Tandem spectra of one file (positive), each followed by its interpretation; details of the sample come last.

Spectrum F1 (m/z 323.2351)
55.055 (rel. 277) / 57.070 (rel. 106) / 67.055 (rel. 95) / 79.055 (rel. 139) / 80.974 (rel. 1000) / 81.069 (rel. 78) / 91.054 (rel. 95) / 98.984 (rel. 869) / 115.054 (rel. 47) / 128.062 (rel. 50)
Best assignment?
C16H36O4P+; most likely C16H35O4P as [M+H]+. No structure assigned. Elutes at 340 s.
Candidates for C16H35O4P [M+H]+, with the chance of each: Bis(2-ethylhexyl) phosphate, CCCCC(CC)COP(=O)(O)OCC(CC)CCCC: 0.30; dibutyl 2-ethylhexyl phosphate, CCCCOP(=O)(OCCCC)OCC(CC)CCCC: 0.06; dioctyl hydrogen phosphate, CCCCCCCCOP(=O)(O)OCCCCCCCC: 0.04; butyl dihexyl phosphate, CCCCCCOP(=O)(OCCCC)OCCCCCC (in silico): 0.03; none of these: 0.57
Assigned peaks: 55.055 C4H7+; 57.070 C4H9+; 67.055 C5H7+; 79.055 C6H7+; 80.974 H2O3P+; 81.069 C6H9+; 91.054 C7H7+; 98.984 H4O4P+

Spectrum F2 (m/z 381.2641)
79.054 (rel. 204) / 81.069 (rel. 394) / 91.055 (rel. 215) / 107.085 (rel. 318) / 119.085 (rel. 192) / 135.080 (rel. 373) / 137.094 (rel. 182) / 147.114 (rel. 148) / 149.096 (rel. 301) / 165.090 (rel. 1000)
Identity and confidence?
C22H37O5+; most likely C22H36O5 as [M+H]+. No structure assigned. Elutes at 343 s.
Assigned peaks: 79.054 C6H7+; 81.069 C6H9+; 91.055 C7H7+; 107.085 C8H11+; 119.085 C9H11+; 135.080 C9H11O+; 149.096 C10H13O+; 165.090 C10H13O2+

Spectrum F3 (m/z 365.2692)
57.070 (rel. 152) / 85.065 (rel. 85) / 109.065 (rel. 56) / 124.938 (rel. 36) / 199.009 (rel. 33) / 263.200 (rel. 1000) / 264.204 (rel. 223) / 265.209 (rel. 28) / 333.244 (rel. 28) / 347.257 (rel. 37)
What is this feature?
Ion formula C22H37O4+; adduct and structure open. Elutes at 358 s.
Assigned peaks: 57.070 C4H9+; 85.065 C5H9O+; 109.065 C7H9O+; 263.200 C17H27O2+ (C5H10O2 lost)

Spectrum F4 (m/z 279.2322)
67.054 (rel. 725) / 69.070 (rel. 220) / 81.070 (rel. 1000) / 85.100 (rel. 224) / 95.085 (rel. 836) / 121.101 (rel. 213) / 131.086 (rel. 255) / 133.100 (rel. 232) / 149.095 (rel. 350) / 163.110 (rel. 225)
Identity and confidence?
Ion formula C18H31O2+; adduct and structure open. Likely class: Fatty Acyls. Elutes at 364 s.
Assigned peaks: 67.054 C5H7+; 69.070 C5H9+; 81.070 C6H9+ (C12H22O2 lost); 85.100 C6H13+ (C12H18O2 lost); 95.085 C7H11+ (C11H20O2 lost); 121.101 C9H13+ (C9H18O2 lost); 131.086 C10H11+ (C8H20O2 lost); 149.095 C10H13O+ (C8H18O lost)

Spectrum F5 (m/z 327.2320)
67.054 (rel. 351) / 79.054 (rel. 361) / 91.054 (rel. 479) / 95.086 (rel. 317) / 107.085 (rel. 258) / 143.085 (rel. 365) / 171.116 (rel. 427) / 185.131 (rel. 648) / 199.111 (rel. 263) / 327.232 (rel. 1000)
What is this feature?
Ion formula C22H31O2+; adduct and structure open. Elutes at 364 s.
Assigned peaks: 67.054 C5H7+; 79.054 C6H7+; 91.054 C7H7+; 95.086 C7H11+; 107.085 C8H11+; 143.085 C11H11+ (C11H20O2 lost); 171.116 C13H15+ (C9H16O2 lost); 185.131 C14H17+ (C8H14O2 lost); 199.111 C14H15O+ (C8H16O lost); 327.232 C22H31O2+ precursor

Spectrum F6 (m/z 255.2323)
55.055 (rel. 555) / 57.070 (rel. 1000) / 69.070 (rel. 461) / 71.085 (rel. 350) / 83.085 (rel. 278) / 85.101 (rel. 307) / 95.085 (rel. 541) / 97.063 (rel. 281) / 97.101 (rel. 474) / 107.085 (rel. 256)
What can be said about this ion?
Ion formula C16H31O2+; adduct and structure open. Likely class: Fatty Acyls. Elutes at 374 s.
Assigned peaks: 55.055 C4H7+; 57.070 C4H9+ (C12H22O2 lost); 69.070 C5H9+ (C11H22O2 lost); 71.085 C5H11+ (C11H20O2 lost); 83.085 C6H11+ (C10H20O2 lost); 85.101 C6H13+ (C10H18O2 lost); 95.085 C7H11+ (C9H20O2 lost); 97.101 C7H13+ (C9H18O2 lost); 107.085 C8H11+ (C8H20O2 lost)

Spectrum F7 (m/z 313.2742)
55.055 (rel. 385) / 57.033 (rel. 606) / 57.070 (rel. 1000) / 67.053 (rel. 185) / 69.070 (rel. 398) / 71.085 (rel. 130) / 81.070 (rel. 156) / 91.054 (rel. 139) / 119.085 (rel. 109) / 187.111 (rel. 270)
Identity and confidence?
Ion formula C19H37O3+; adduct and structure open. Elutes at 379 s.
Candidates for C19H36O3 [M+H]+, with the chance of each: Glycidyl Palmitate, CCCCCCCCCCCCCCCC(=O)OCC1CO1: 0.09; none of these: 0.91
Assigned peaks: 55.055 C4H7+; 57.033 C3H5O+; 57.070 C4H9+; 67.053 C5H7+; 69.070 C5H9+; 71.085 C5H11+; 81.070 C6H9+; 91.054 C7H7+; 119.085 C9H11+ (C10H26O3 lost)

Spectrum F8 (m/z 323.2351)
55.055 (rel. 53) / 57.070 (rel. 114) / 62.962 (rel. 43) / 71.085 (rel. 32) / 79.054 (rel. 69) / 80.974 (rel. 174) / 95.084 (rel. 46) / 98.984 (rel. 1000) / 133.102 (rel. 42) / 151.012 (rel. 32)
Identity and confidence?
C16H36O4P+; most likely C16H35O4P as [M+H]+. No structure assigned. Elutes at 400 s.
Candidates for C16H35O4P [M+H]+, with the chance of each: Bis(2-ethylhexyl) phosphate, CCCCC(CC)COP(=O)(O)OCC(CC)CCCC: 0.30; dibutyl 2-ethylhexyl phosphate, CCCCOP(=O)(OCCCC)OCC(CC)CCCC: 0.06; dioctyl hydrogen phosphate, CCCCCCCCOP(=O)(O)OCCCCCCCC: 0.04; butyl dihexyl phosphate, CCCCCCOP(=O)(OCCCC)OCCCCCC (in silico): 0.03; none of these: 0.57
Assigned peaks: 55.055 C4H7+; 57.070 C4H9+; 79.054 C6H7+; 80.974 H2O3P+; 98.984 H4O4P+; 133.102 C10H13+ (C6H23O4P lost)

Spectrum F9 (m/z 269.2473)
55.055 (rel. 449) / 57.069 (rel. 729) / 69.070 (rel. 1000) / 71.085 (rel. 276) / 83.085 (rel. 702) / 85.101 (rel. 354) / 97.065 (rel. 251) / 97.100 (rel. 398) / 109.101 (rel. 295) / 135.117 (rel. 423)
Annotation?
Ion formula C17H33O2+; adduct and structure open. Likely class: Fatty Acyls. Elutes at 419 s.
Candidates for C17H34O3 [M+H-H2O]+, with the chance of each: methyl 7-hydroxyhexadecanoate, CCCCCCCCCC(O)CCCCCC(=O)OC: 0.07; methyl 10-hydroxyhexadecanoate, CCCCCCC(O)CCCCCCCCC(=O)OC: 0.07; methyl 8-hydroxyhexadecanoate, CCCCCCCCC(O)CCCCCCC(=O)OC: 0.06; methyl 6-hydroxyhexadecanoate, CCCCCCCCCCC(O)CCCCC(=O)OC: 0.05; methyl 9-hydroxyhexadecanoate, CCCCCCCC(O)CCCCCCCC(=O)OC: 0.03; none of these: 0.72
Assigned peaks: 55.055 C4H7+; 57.069 C4H9+; 69.070 C5H9+; 71.085 C5H11+ (C12H22O2 lost); 83.085 C6H11+ (C11H22O2 lost); 85.101 C6H13+ (C11H20O2 lost); 97.065 C6H9O+ (C11H24O lost); 97.100 C7H13+ (C10H20O2 lost); 109.101 C8H13+ (C9H20O2 lost); 135.117 C10H15+ (C7H18O2 lost)

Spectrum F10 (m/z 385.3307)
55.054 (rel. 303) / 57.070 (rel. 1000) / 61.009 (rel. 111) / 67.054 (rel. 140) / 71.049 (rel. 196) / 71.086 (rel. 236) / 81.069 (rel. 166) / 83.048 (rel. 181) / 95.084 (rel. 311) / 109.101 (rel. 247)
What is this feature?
Ion formula C23H45O4+; adduct and structure open. Likely class: Fatty Acyls. Elutes at 433 s.
Assigned peaks: 55.054 C4H7+; 57.070 C4H9+; 67.054 C5H7+; 71.049 C4H7O+; 71.086 C5H11+; 83.048 C5H7O+; 109.101 C8H13+

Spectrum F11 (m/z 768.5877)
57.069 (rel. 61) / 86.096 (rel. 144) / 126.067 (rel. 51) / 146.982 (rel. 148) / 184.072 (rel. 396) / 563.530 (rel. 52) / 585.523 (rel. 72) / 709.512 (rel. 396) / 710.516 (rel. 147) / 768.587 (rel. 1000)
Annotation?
Ion formula C42H84NNaO7P+; adduct and structure open. Likely class: Glycerophospholipids. Elutes at 443 s.
Assigned peaks: 57.069 C4H9+; 86.096 C5H12N+; 146.982 C2H5NaO4P+; 184.072 C9H12O4+•; 709.512 C39H75NaO7P+ (C3H9N lost); 768.587 C42H84NNaO7P+ precursor

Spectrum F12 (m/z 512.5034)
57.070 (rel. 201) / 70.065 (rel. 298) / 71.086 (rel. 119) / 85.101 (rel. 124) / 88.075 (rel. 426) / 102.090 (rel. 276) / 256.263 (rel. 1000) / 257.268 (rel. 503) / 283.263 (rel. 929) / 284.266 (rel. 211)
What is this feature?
Ion formula C32H66NO3+; adduct and structure open. Elutes at 447 s.
Assigned peaks: 57.070 C4H9+; 70.065 C4H8N+; 71.086 C5H11+; 85.101 C6H13+; 88.075 C4H10NO+; 256.263 C16H34NO+; 283.263 C18H35O2+

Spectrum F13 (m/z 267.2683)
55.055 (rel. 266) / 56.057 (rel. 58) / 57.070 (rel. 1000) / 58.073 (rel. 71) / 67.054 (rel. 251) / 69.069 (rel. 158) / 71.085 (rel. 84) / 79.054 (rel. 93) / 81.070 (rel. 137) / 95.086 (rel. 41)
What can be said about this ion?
Ion formula C18H35O+; adduct and structure open. Elutes at 462 s.
Assigned peaks: 55.055 C4H7+; 57.070 C4H9+; 67.054 C5H7+; 69.069 C5H9+ (C13H26O lost); 71.085 C5H11+ (C13H24O lost); 79.054 C6H7+ (C12H28O lost); 81.070 C6H9+ (C12H26O lost); 95.086 C7H11+ (C11H24O lost)

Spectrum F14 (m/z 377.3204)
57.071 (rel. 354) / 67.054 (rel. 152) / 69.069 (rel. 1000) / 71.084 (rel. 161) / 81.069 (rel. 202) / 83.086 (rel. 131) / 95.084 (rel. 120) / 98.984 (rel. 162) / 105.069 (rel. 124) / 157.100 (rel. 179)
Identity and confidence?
Ion formula C28H41+; adduct and structure open. Likely class: Steroids and steroid derivatives. Elutes at 471 s.
Assigned peaks: 57.071 C4H9+; 67.054 C5H7+; 69.069 C5H9+; 81.069 C6H9+; 83.086 C6H11+; 105.069 C8H9+; 157.100 C12H13+

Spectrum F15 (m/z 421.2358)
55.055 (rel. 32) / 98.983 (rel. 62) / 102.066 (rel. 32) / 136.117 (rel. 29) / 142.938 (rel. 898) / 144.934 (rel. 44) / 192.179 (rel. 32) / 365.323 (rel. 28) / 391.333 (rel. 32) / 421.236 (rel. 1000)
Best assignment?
Not annotated. Elutes at 473 s.

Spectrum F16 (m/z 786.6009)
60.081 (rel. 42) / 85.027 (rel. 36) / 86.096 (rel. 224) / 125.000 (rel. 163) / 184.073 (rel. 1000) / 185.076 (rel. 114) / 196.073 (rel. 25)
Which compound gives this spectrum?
phosphatidylcholine; PC 36:2; C44H84NO8P; [M+H]+. Sum composition; the individual chains are not resolved. Elutes at 473 s.
Assigned peaks: 60.081 C3H10N+; 86.096 C5H12N+; 125.000 C2H6O4P+; 184.073 C5H15NO4P+

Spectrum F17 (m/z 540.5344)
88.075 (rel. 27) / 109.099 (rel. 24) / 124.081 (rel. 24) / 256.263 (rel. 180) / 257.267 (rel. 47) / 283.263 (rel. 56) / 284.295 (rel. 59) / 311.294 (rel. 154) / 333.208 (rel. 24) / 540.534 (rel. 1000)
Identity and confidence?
Ion formula C34H70NO3+; adduct and structure open. Elutes at 487 s.
Assigned peaks: 88.075 C4H10NO+; 256.263 C16H34NO+; 283.263 C18H35O2+; 284.295 C18H38NO+; 311.294 C20H39O2+; 540.534 C34H70NO3+ precursor

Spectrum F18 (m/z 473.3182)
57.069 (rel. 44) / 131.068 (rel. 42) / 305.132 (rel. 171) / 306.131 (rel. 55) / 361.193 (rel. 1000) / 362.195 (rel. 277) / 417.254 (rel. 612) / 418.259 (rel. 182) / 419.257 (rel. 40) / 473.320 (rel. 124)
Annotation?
C29H46O3P+; most likely C29H45O3P as [M+H]+. No structure assigned. Likely class: Benzene and substituted derivatives. Elutes at 535 s.
Candidates for C29H45O3P [M+H]+, with the chance of each: CC(C)(C)c1ccc(OP(C)(=O)Oc2ccc(C(C)(C)C)cc2C(C)(C)C)c(C(C)(C)C)c1: 0.25; bis(2,4-ditert-butylphenyl) methyl phosphite, COP(Oc1ccc(C(C)(C)C)cc1C(C)(C)C)Oc1ccc(C(C)(C)C)cc1C(C)(C)C: 0.14; Cc1cc(C(C)(C)C)c(OP(O)Oc2ccc(C(C)(C)C)cc2C(C)(C)C)c(C(C)(C)C)c1: 0.11; none of these: 0.50
Assigned peaks: 57.069 C4H9+; 361.193 C21H30O3P+ (C8H16 lost); 417.254 C25H38O3P+ (C4H8 lost); 473.320 C29H46O3P+ precursor

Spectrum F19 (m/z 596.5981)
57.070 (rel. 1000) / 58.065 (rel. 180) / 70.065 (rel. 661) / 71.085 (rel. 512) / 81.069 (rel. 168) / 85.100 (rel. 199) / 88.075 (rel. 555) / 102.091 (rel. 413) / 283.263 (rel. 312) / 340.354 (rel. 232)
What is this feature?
Ion formula C38H78NO3+; adduct and structure open. Elutes at 561 s.
Assigned peaks: 57.070 C4H9+; 71.085 C5H11+; 85.100 C6H13+; 283.263 C18H35O2+

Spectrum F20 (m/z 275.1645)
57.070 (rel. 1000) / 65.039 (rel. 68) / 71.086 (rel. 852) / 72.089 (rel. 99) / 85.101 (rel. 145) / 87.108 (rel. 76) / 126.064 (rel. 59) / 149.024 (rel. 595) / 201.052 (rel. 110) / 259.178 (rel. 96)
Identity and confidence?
Ion formula C17H23O3+; adduct and structure open. Elutes at 579 s.
Candidates for C17H24O4 [M+H-H2O]+, with the chance of each: monoisononyl phthalate, CC(C)CCCCCCOC(=O)c1ccccc1C(=O)O: 0.22; 2-(3,5,5-trimethylhexoxycarbonyl)benzoic acid, CC(CCOC(=O)c1ccccc1C(=O)O)CC(C)(C)C: 0.05; none of these: 0.73
Assigned peaks: 57.070 C4H9+; 65.039 C5H5+; 71.086 C5H11+; 85.101 C6H13+ (C11H10O3 lost); 149.024 C8H5O3+ (C9H18 lost)

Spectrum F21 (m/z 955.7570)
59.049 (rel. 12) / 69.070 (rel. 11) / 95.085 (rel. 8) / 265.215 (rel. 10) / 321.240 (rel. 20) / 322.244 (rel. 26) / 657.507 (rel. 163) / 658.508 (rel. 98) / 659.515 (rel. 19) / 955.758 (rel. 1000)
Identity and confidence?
C57H104NaO9+; most likely C57H104O9 as [M+Na]+. No structure assigned. Likely class: Glycerolipids. Elutes at 752 s.
Assigned peaks: 59.049 C3H7O+; 69.070 C5H9+; 95.085 C7H11+; 265.215 C17H29O2+; 321.240 C18H34NaO3+; 955.758 C57H104NaO9+ precursor

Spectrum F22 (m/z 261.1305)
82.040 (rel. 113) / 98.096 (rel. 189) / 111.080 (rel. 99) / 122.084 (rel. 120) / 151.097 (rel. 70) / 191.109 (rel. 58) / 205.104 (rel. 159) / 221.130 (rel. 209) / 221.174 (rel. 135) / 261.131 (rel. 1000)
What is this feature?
Not annotated. Elutes at 840 s.

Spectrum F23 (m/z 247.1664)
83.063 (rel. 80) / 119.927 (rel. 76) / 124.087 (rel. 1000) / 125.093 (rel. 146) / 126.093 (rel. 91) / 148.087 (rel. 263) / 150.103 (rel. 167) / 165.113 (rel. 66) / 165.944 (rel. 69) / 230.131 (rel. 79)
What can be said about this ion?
Ion formula C12H19N6+; adduct and structure open. Elutes at 862 s.
Assigned peaks: 124.087 C6H10N3+ (C6H9N3 lost); 148.087 C8H10N3+ (C4H9N3 lost); 150.103 C8H12N3+ (C4H7N3 lost); 165.113 C8H13N4+ (C4H6N2 lost)

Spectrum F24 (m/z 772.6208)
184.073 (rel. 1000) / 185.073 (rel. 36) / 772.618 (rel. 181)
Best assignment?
[M+H]+ of PC O-36:2, C44H86NO7P (rule-based lipid annotation). Elutes at 866 s.
Assigned peaks: 184.073 C5H15NO4P+; 772.618 C44H87NO7P+ precursor

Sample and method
Organism or sample type: Tunicata
MS platform: 6545 Q-TOF LC/MS
Study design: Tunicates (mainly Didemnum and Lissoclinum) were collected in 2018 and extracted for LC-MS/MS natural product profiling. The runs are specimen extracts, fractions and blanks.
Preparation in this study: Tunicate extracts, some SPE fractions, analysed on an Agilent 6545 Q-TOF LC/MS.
Method: Agilent 6545 Q-TOF LC/MS
Material: tunicate
Project: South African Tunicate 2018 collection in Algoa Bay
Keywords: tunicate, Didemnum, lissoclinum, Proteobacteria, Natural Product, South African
